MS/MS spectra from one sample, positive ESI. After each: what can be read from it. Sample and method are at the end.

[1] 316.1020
80.948[6%], 85.029[30%] C4H5O2+, 97.029[8%] C5H5O2+, 110.060[6%] C6H8NO+, 136.039[34%] C7H6NO2+ (loss of C6H12O6), 154.050[100%] C7H8NO3+ (loss of C6H10O5), 155.053[8%], 178.050[8%] C9H8NO3+ (loss of C4H10O5), 196.060[10%] C9H10NO4+ (loss of C4H8O4), 298.091[11%] C13H16NO7+ (loss of H2O)
ID: Likely formula C13H17NO8 ([M+H]+, ion C13H18NO8+). Estimated probability 0.99. Observed at 0.4 min.
Structure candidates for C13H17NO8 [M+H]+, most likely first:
O=C(O)c1cc(NC2OC(CO)C(O)C(O)C2O)ccc1O: 0.11
O=C(O)c1ccc(O)c(NC2OC(CO)C(O)C(O)C2O)c1 (in silico): 0.06
O=C(O)c1ccc(NC2OC(CO)C(O)C(O)C2O)cc1O: 0.03
O=C(O)c1cccc(NOC2OC(CO)C(O)C(O)C2O)c1: 0.03
something else: 0.77

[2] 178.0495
80.050[16%] C5H6N+ (loss of C4H2O3), 88.022[30%], 105.034[17%] C7H5O+ (loss of C2H3NO2), 108.045[66%] C6H6NO+ (loss of C3H2O2), 131.974[22%], 132.969[15%], 136.039[37%] C7H6NO2+ (loss of C2H2O), 150.055[19%] C8H8NO2+ (loss of CO), 155.975[27%], 178.049[100%] precursor
ID: Ion formula C9H8NO3+; adduct and structure open. Estimated probability 0.92. Observed at 1.9 min.
Structure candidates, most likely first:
N-Acetyl Mesalazine, CC(=O)Nc1ccc(O)c(C(=O)O)c1 as [M+H-H2O]+: 0.30
4-(furan-2-ylmethylidene)-2-methyl-1,3-oxazol-5-one, CC1=NC(=Cc2ccco2)C(=O)O1 as [M+H]+: 0.23
4-(furan-3-ylmethylidene)-2-methyl-1,3-oxazol-5-one, CC1=NC(=Cc2ccoc2)C(=O)O1 as [M+H]+: 0.12
something else: 0.35

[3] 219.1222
69.034[8%] C4H5O+ (loss of C6H14O4), 82.945[17%], 90.977[40%], 113.060[100%] C6H9O2+ (loss of C4H10O3), 114.063[5%]
ID: Likely formula C10H18O5 ([M+H]+, ion C10H19O5+). Estimated probability 0.99. Observed at 2.8 min.
Structure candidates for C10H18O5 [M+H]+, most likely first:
2-[2-(2-hydroxyethoxy)ethoxy]ethyl 2-methylprop-2-enoate, C=C(C)C(=O)OCCOCCOCCO: 0.08
O=C(OCCOCCOCCO)C1CC1 (in silico): 0.03
something else: 0.89

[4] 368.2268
59.050[23%] C3H7O+, 80.948[10%], 90.977[7%], 91.889[10%], 96.922[6%], 103.076[11%] C5H11O2+, 113.060[100%] C6H9O2+, 114.063[9%], 164.920[10%], 353.252[6%]
ID: Likely formula C16H30O8 ([M+NH4]+, ion C16H34NO8+). Estimated probability 0.94. Observed at 3.1 min.
Structure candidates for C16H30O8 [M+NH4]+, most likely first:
C=C(C)C(=O)OCCOCCOCCOCCOCCOCCO: 0.12
something else: 0.88

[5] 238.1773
80.948[13%], 90.977[13%], 100.112[18%] C6H14N+ (loss of C6H11NaO2), 101.060[8%] C5H9O2+ (loss of C7H16NNa), 109.101[7%] C8H13+ (loss of C4H12NNaO2), 121.102[18%] C9H13+ (loss of C3H12NNaO2), 123.080[67%] C8H11O+ (loss of C4H14NNaO), 163.112[12%], 179.106[8%], 238.177[100%] precursor
ID: Ion formula C12H25NNaO2+; adduct and structure open. This ion alone may not settle the call. Estimated probability 0.98. Observed at 3.6 min.

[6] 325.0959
80.948[13%], 92.050[10%] C6H6N+, 108.045[30%] C6H6NO+, 142.061[35%] C5H8N3O2+ (loss of C8H9NO2S), 156.011[83%] C6H6NO2S+ (loss of C7H11N3O2), 157.014[10%], 170.092[35%] C7H12N3O2+ (loss of C6H5NO2S), 231.087[8%] C11H11N4O2+ (loss of C2H6O2S), 297.065[15%] C11H13N4O4S+ (loss of C2H4), 325.096[100%] precursor
ID: Likely formula C13H16N4O4S ([M+H]+, ion C13H17N4O4S+). Likely class: Benzene and substituted derivatives. Estimated probability 0.98. Observed at 3.7 min.
Structure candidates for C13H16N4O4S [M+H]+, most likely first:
CCOc1nc(NS(=O)(=O)c2ccc(N)cc2)cc(OC)n1 (in silico): 0.09
CCOc1cc(NS(=O)(=O)c2ccc(N)cc2)nc(OC)n1 (in silico): 0.05
CCOc1cc(OC)nc(NS(=O)(=O)c2ccc(N)cc2)n1 (in silico): 0.03
something else: 0.83

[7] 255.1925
57.071[13%] C4H9+ (loss of C9H19NaO3), 69.070[20%] C5H9+ (loss of C8H19NaO3), 80.948[13%], 83.086[16%] C6H11+ (loss of C7H17NaO3), 97.101[16%] C7H13+ (loss of C6H15NaO3), 109.101[10%] C8H13+ (loss of C5H15NaO3), 128.953[13%], 203.179[12%], 212.237[13%], 255.192[100%] precursor
ID: Likely formula C13H28O3 ([M+Na]+, ion C13H28NaO3+). This ion alone may not settle the call. Estimated probability 0.93. Observed at 5.0 min.

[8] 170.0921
59.061[51%] C2H7N2+ (loss of C5H5NO2), 83.061[83%] C4H7N2+ (loss of C3H5NO2), 85.076[28%] C4H9N2+ (loss of C3H3NO2), 97.076[27%] C5H9N2+ (loss of C2H3NO2), 100.112[69%], 111.092[89%] C6H11N2+ (loss of CHNO2), 124.087[100%] C6H10N3+ (loss of CH2O2), 126.102[31%] C6H12N3+ (loss of CO2), 152.118[24%], 154.133[25%]
ID: Likely formula C7H11N3O2 ([M+H]+, ion C7H12N3O2+). Estimated probability 0.80. Observed at 7.8 min.
Structure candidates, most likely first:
1-Methyl-L-histidine, Cn1cnc(CC(N)C(=O)O)c1 as [M+H]+: 0.06
3-methylhistidine, C[n+]1c[nH]cc1CC(N)C(=O)O as [M+H]+: 0.06
2-(1H-imidazol-5-ylmethylamino)propanoic acid, CC(NCc1cnc[nH]1)C(=O)O as [M+H]+: 0.04
something else: 0.84

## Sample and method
Source: Homo sapiens
Acquired on: Q Exactive
Material: blood plasma
Study: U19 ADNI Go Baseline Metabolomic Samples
